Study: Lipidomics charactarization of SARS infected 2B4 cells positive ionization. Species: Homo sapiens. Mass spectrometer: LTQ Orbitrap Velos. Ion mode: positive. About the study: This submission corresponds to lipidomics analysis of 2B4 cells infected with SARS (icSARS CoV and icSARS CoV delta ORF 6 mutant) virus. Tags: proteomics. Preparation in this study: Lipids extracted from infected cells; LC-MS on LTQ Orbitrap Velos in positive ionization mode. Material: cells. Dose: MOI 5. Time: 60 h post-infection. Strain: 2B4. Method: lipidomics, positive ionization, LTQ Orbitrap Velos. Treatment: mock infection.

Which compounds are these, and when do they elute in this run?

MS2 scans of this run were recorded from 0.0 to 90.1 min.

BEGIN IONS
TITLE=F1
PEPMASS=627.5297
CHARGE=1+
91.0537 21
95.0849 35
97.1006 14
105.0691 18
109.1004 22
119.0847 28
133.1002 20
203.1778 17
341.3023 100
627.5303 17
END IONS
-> Likely formula C41H72O5 ([M+H-H2O]+, ion C41H71O4+). Likely class: Glycerolipids. RT 46.4 min.
Annotated peaks: m/z 91.0537 C7H7+; m/z 95.0849 C7H11+; m/z 97.1006 C7H13+; m/z 105.0691 C8H9+; m/z 109.1004 C8H13+; m/z 119.0847 C9H11+; m/z 133.1002 C10H13+; m/z 203.1778 C15H23+; m/z 341.3023 C21H41O3+; m/z 627.5303 precursor

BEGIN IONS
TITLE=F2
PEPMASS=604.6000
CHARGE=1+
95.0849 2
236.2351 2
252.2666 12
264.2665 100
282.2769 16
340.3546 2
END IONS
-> Lipid: Cer 18:1;O2/22:0 (C40H79NO3, [M+H-H2O]+). Double-bond positions are not determined. RT 58.0 min.
Annotated peaks: m/z 252.2666 C17H34N+; m/z 264.2665 C18H34N+; m/z 282.2769 C18H36NO+

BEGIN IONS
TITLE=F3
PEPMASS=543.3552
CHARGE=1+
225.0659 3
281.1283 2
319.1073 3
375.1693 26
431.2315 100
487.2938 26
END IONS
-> Likely formula C33H51O4P ([M+H]+, ion C33H52O4P+). RT 27.7 min.
Annotated peaks: m/z 375.1693 C21H28O4P+ loss of C12H24; m/z 431.2315 C25H36O4P+ loss of C8H16; m/z 487.2938 C29H44O4P+ loss of C4H8

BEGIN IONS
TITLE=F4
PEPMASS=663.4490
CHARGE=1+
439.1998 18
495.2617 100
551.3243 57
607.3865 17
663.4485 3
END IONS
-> [M+H]+ of Tris(2,4-di-tert-butylphenyl)phosphate (C42H63O4P); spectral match. CC(C)(C)c1ccc(OP(=O)(Oc2ccc(C(C)(C)C)cc2C(C)(C)C)Oc2ccc(C(C)(C)C)cc2C(C)(C)C)c(C(C)(C)C)c1. RT 52.2 min.
Annotated peaks: m/z 439.1998 C26H32O4P+; m/z 495.2617 C30H40O4P+ loss of C12H24; m/z 551.3243 C34H48O4P+ loss of C8H16; m/z 607.3865 C38H56O4P+ loss of C4H8; m/z 663.4485 precursor

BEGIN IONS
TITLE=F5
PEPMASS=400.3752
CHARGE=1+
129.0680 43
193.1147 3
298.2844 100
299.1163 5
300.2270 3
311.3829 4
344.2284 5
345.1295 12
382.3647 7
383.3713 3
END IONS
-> Ion formula C24H50NO3+; adduct and structure open. RT 30.3 min.
Annotated peaks: m/z 382.3647 C24H48NO2+ loss of H2O

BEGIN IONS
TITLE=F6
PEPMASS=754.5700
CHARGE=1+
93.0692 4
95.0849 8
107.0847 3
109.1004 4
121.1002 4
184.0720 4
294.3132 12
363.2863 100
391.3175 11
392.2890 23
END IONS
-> Ion formula C43H81NO7P+; adduct and structure open. Likely class: Glycerophospholipids. RT 50.9 min.
Annotated peaks: m/z 95.0849 C7H11+; m/z 121.1002 C9H13+; m/z 294.3132 C20H40N+; m/z 363.2863 C23H39O3+; m/z 391.3175 C25H43O3+; m/z 392.2890 C20H43NO4P+

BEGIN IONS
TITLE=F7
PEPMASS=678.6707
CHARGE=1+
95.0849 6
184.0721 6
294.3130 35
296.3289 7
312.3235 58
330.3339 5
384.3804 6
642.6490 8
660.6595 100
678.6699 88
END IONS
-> Likely formula C44H87NO3 ([M+H]+, ion C44H88NO3+). RT 61.2 min.
Annotated peaks: m/z 95.0849 C7H11+; m/z 294.3130 C20H40N+; m/z 296.3289 C20H42N+; m/z 312.3235 C20H42NO+; m/z 330.3339 C20H44NO2+; m/z 384.3804 C24H50NO2+; m/z 642.6490 C44H84NO+ loss of 2 H2O; m/z 660.6595 C44H86NO2+ loss of H2O; m/z 678.6699 precursor

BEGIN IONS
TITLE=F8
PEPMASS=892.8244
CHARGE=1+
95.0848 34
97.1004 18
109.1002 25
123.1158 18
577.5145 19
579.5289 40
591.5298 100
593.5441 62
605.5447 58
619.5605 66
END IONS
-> Level 3: TG 53:1 | C56H106O6 | [M+NH4]+. Sum composition; the individual chains are not resolved. RT 71.2 min.
Annotated peaks: m/z 95.0848 C7H11+; m/z 97.1004 C7H13+; m/z 109.1002 C8H13+; m/z 123.1158 C9H15+; m/z 577.5145 C37H69O4+; m/z 579.5289 C37H71O4+; m/z 591.5298 C38H71O4+; m/z 593.5441 C38H73O4+; m/z 605.5447 C39H73O4+; m/z 619.5605 C40H75O4+

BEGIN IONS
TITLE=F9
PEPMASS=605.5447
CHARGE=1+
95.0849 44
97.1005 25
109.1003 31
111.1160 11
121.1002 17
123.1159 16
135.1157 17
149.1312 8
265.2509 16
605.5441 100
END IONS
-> Likely formula C39H74O5 ([M+H-H2O]+, ion C39H73O4+). RT 60.2 min.
Annotated peaks: m/z 95.0849 C7H11+; m/z 97.1005 C7H13+; m/z 109.1003 C8H13+; m/z 111.1160 C8H15+; m/z 121.1002 C9H13+; m/z 123.1159 C9H15+; m/z 135.1157 C10H15+; m/z 149.1312 C11H17+; m/z 265.2509 C18H33O+; m/z 605.5441 precursor

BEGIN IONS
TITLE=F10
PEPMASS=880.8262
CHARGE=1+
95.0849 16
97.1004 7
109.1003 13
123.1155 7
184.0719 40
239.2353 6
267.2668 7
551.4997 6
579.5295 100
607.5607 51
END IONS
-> [M+NH4]+ of TG 52:0, C55H106O6 (rule-based lipid annotation). Sum composition; the individual chains are not resolved. RT 74.0 min.
Annotated peaks: m/z 95.0849 C7H11+; m/z 97.1004 C7H13+; m/z 109.1003 C8H13+; m/z 123.1155 C9H15+; m/z 239.2353 C16H31O+; m/z 267.2668 C18H35O+; m/z 551.4997 C35H67O4+; m/z 579.5295 C37H71O4+; m/z 607.5607 C39H75O4+

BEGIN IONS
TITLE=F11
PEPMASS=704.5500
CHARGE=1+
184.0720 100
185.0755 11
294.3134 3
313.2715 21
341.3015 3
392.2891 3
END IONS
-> [M+H]+ of PC O-31:1, C39H78NO7P (rule-based lipid annotation). Only the total of carbons and double bonds is known. RT 53.9 min.
Annotated peaks: m/z 184.0720 C5H15NO4P+; m/z 313.2715 C19H37O3+

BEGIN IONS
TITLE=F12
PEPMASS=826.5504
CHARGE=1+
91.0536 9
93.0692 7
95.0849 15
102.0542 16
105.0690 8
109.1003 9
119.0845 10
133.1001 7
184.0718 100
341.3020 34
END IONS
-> Lipid PS 39:4 (C45H80NO10P, [M+H]+); chains and positions are not fixed. RT 27.7 min.
Annotated peaks: m/z 91.0536 C7H7+; m/z 93.0692 C7H9+; m/z 95.0849 C7H11+; m/z 102.0542 C4H8NO2+; m/z 105.0690 C8H9+; m/z 109.1003 C8H13+; m/z 119.0845 C9H11+; m/z 133.1001 C10H13+; m/z 184.0718 C5H15NO4P+; m/z 341.3020 C21H41O3+

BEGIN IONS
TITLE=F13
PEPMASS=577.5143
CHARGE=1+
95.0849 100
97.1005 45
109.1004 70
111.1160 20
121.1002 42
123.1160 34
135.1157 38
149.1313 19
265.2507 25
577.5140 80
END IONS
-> Ion formula C37H69O4+; adduct and structure open. RT 67.5 min.
Annotated peaks: m/z 95.0849 C7H11+; m/z 97.1005 C7H13+; m/z 109.1004 C8H13+; m/z 111.1160 C8H15+; m/z 121.1002 C9H13+; m/z 123.1160 C9H15+; m/z 135.1157 C10H15+; m/z 149.1313 C11H17+; m/z 265.2507 C18H33O+; m/z 577.5140 precursor

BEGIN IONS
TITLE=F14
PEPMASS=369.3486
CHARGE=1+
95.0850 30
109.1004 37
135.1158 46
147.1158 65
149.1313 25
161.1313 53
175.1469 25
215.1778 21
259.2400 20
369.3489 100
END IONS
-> Ion formula C27H45+; adduct and structure open. RT 70.8 min.
Annotated peaks: m/z 95.0850 C7H11+; m/z 109.1004 C8H13+; m/z 135.1158 C10H15+; m/z 147.1158 C11H15+; m/z 149.1313 C11H17+; m/z 161.1313 C12H17+; m/z 175.1469 C13H19+ loss of C14H26; m/z 215.1778 C16H23+ loss of C11H22; m/z 259.2400 C19H31+ loss of C8H14; m/z 369.3489 precursor

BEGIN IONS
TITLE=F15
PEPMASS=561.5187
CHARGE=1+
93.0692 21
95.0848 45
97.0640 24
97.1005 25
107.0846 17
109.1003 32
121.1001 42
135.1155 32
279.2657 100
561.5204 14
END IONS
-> Best ion formula, uncertain: C37H69O3+. RT 48.5 min.
Annotated peaks: m/z 93.0692 C7H9+; m/z 95.0848 C7H11+; m/z 97.0640 C6H9O+; m/z 97.1005 C7H13+; m/z 107.0846 C8H11+; m/z 109.1003 C8H13+; m/z 121.1001 C9H13+; m/z 135.1155 C10H15+; m/z 279.2657 C19H35O+; m/z 561.5204 precursor

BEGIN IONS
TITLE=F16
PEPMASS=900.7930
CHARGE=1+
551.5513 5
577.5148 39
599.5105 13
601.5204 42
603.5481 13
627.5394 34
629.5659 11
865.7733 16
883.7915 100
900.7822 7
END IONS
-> Ion formula C57H106NO6+; adduct and structure open. RT 68.3 min.
Annotated peaks: m/z 551.5513 C40H71+; m/z 577.5148 C37H69O4+; m/z 629.5659 C38H77O6+; m/z 883.7915 C57H105NO5+•

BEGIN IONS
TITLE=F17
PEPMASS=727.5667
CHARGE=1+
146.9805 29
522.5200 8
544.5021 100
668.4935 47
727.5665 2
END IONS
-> Likely formula C39H81N2O6P ([M+Na]+, ion C39H81N2NaO6P+). RT 39.4 min.
Annotated peaks: m/z 146.9805 C2H5NaO4P+; m/z 522.5200 C34H68NO2+; m/z 544.5021 C34H67NNaO2+ loss of C5H14NO4P; m/z 668.4935 C36H72NNaO6P+ loss of C3H9N; m/z 727.5665 precursor

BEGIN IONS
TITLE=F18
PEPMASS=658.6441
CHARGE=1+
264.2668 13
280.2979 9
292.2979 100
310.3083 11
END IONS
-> Ion formula C44H84NO2+; adduct and structure open. RT 60.2 min.
Annotated peaks: m/z 264.2668 C18H34N+; m/z 280.2979 C19H38N+; m/z 292.2979 C20H38N+; m/z 310.3083 C20H40NO+

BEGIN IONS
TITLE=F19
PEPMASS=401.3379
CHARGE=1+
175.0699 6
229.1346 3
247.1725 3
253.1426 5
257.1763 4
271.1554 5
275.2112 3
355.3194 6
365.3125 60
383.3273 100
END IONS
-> Likely formula C27H44O2 ([M+H]+, ion C27H45O2+). RT 26.0 min.
Chance of each structure for C27H44O2 [M+H]+: alfacalcidol, C=C1C(=CC=C2CCCC3(C)C2CCC3C(C)CCCC(C)C)CC(O)CC1O: 0.46; cholesta-5,7-dien-3beta,25-diol, CC(CCCC(C)(C)O)C1CCC2C3=CC=C4CC(O)CCC4(C)C3CCC21C: 0.08; Cholesta-5,7-diene-1,3-diol, CC(C)CCCC(C)C1CCC2C3=CC=C4CC(O)CC(O)C4(C)C3CCC21C: 0.08; not listed: 0.38
Annotated peaks: m/z 383.3273 C27H43O+ loss of H2O

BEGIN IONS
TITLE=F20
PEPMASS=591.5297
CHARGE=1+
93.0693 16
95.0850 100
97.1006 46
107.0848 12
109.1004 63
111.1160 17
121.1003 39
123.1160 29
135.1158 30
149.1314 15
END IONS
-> Ion formula C38H71O4+; adduct and structure open. Likely class: Glycerolipids. RT 27.0 min.
Annotated peaks: m/z 93.0693 C7H9+; m/z 95.0850 C7H11+; m/z 97.1006 C7H13+; m/z 107.0848 C8H11+; m/z 109.1004 C8H13+; m/z 111.1160 C8H15+; m/z 121.1003 C9H13+; m/z 123.1160 C9H15+; m/z 135.1158 C10H15+; m/z 149.1314 C11H17+

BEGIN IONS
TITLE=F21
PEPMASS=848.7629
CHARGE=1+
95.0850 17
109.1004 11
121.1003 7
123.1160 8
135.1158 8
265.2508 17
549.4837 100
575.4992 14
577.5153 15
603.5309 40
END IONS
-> Level 3: TG 50:2 | C53H98O6 | [M+NH4]+. RT 67.3 min.
Annotated peaks: m/z 95.0850 C7H11+; m/z 109.1004 C8H13+; m/z 121.1003 C9H13+; m/z 123.1160 C9H15+; m/z 135.1158 C10H15+; m/z 265.2508 C18H33O+; m/z 549.4837 C35H65O4+; m/z 575.4992 C37H67O4+; m/z 577.5153 C37H69O4+; m/z 603.5309 C39H71O4+

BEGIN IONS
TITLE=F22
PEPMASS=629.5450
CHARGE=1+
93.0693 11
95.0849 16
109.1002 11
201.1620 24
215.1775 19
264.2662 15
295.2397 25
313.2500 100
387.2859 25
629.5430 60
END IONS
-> Ion formula C41H73O4+; adduct and structure open. RT 53.8 min.
Annotated peaks: m/z 93.0693 C7H9+; m/z 95.0849 C7H11+; m/z 109.1002 C8H13+; m/z 201.1620 C15H21+; m/z 215.1775 C16H23+; m/z 295.2397 C22H31+; m/z 313.2500 C22H33O+; m/z 387.2859 C25H39O3+; m/z 629.5430 precursor

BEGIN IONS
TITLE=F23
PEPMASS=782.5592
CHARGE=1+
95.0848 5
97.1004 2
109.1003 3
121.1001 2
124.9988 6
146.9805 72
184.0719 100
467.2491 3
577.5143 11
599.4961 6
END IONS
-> Ion formula C42H82NNaO8P+; adduct and structure open. Likely class: Glycerophospholipids. RT 43.3 min.
Annotated peaks: m/z 95.0848 C7H11+; m/z 146.9805 C2H5NaO4P+; m/z 599.4961 C37H68NaO4+ loss of C5H14NO4P

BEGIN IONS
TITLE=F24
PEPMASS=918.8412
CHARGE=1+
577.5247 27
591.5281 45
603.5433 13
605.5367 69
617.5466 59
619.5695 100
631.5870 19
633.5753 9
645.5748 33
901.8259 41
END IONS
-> [M+NH4]+ of TG 55:2, C58H108O6 (rule-based lipid annotation). Sum composition; the individual chains are not resolved. RT 70.8 min.
Annotated peaks: m/z 617.5466 C40H73O4+; m/z 631.5870 C41H77NO3+•; m/z 633.5753 C41H77O4+; m/z 645.5748 C42H77O4+

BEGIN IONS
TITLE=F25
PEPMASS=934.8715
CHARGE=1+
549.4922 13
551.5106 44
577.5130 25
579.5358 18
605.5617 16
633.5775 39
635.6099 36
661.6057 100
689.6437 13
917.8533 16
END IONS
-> Likely formula C59H112O6 ([M+NH4]+, ion C59H116NO6+). RT 72.9 min.
Annotated peaks: m/z 577.5130 C37H69O4+; m/z 633.5775 C41H77O4+; m/z 661.6057 C43H81O4+

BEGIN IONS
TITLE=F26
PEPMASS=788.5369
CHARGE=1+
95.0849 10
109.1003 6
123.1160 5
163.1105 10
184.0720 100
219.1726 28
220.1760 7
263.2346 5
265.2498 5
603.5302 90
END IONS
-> Level 3: PS 36:2 | C42H78NO10P | [M+H]+. Only the total of carbons and double bonds is known. RT 27.6 min.
Annotated peaks: m/z 95.0849 C7H11+; m/z 109.1003 C8H13+; m/z 123.1160 C9H15+; m/z 163.1105 C11H15O+; m/z 219.1726 C15H23O+; m/z 263.2346 C18H31O+; m/z 265.2498 C18H33O+; m/z 603.5302 C39H71O4+ loss of C3H8NO6P

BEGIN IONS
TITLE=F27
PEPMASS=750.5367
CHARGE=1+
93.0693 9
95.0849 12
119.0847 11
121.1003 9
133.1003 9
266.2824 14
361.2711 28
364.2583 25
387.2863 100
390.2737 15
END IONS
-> Ion formula C43H77NO7P+; adduct and structure open. RT 43.3 min.
Annotated peaks: m/z 93.0693 C7H9+; m/z 95.0849 C7H11+; m/z 119.0847 C9H11+; m/z 121.1003 C9H13+; m/z 133.1003 C10H13+; m/z 266.2824 C18H36N+; m/z 361.2711 C23H37O3+; m/z 364.2583 C18H39NO4P+; m/z 387.2863 C25H39O3+; m/z 390.2737 C20H41NO4P+

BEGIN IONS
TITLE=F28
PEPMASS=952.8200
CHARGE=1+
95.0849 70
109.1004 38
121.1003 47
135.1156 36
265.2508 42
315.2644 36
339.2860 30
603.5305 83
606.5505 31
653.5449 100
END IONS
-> Best ion formula, uncertain: C61H110NO6+. RT 68.3 min.
Annotated peaks: m/z 95.0849 C7H11+; m/z 109.1004 C8H13+; m/z 121.1003 C9H13+; m/z 135.1156 C10H15+; m/z 265.2508 C18H33O+; m/z 339.2860 C21H39O3+; m/z 603.5305 C39H71O4+; m/z 653.5449 C43H73O4+

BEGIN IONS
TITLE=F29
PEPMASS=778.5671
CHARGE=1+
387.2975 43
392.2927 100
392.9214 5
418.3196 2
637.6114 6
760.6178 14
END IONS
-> Ion formula C45H81NO7P+; adduct and structure open. RT 49.5 min.
Annotated peaks: m/z 392.2927 C27H38NO+

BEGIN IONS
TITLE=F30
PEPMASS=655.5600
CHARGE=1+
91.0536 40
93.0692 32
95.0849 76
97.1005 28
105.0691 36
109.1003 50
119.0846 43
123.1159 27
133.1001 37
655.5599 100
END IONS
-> Likely formula C43H76O5 ([M+H-H2O]+, ion C43H75O4+). RT 27.8 min.
Annotated peaks: m/z 91.0536 C7H7+; m/z 93.0692 C7H9+; m/z 95.0849 C7H11+; m/z 97.1005 C7H13+; m/z 105.0691 C8H9+; m/z 109.1003 C8H13+; m/z 119.0846 C9H11+; m/z 123.1159 C9H15+; m/z 133.1001 C10H13+; m/z 655.5599 precursor

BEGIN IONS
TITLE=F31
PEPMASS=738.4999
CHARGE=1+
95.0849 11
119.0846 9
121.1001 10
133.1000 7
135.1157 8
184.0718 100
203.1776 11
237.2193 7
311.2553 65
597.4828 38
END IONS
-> Ion formula C41H73NO8P+; adduct and structure open. Likely class: Glycerophospholipids. RT 34.8 min.
Annotated peaks: m/z 95.0849 C7H11+; m/z 119.0846 C9H11+; m/z 121.1001 C9H13+; m/z 133.1000 C10H13+; m/z 135.1157 C10H15+; m/z 184.0718 C5H15NO4P+; m/z 203.1776 C15H23+; m/z 237.2193 C16H29O+; m/z 311.2553 C19H35O3+; m/z 597.4828 C39H65O4+ loss of C2H8NO4P
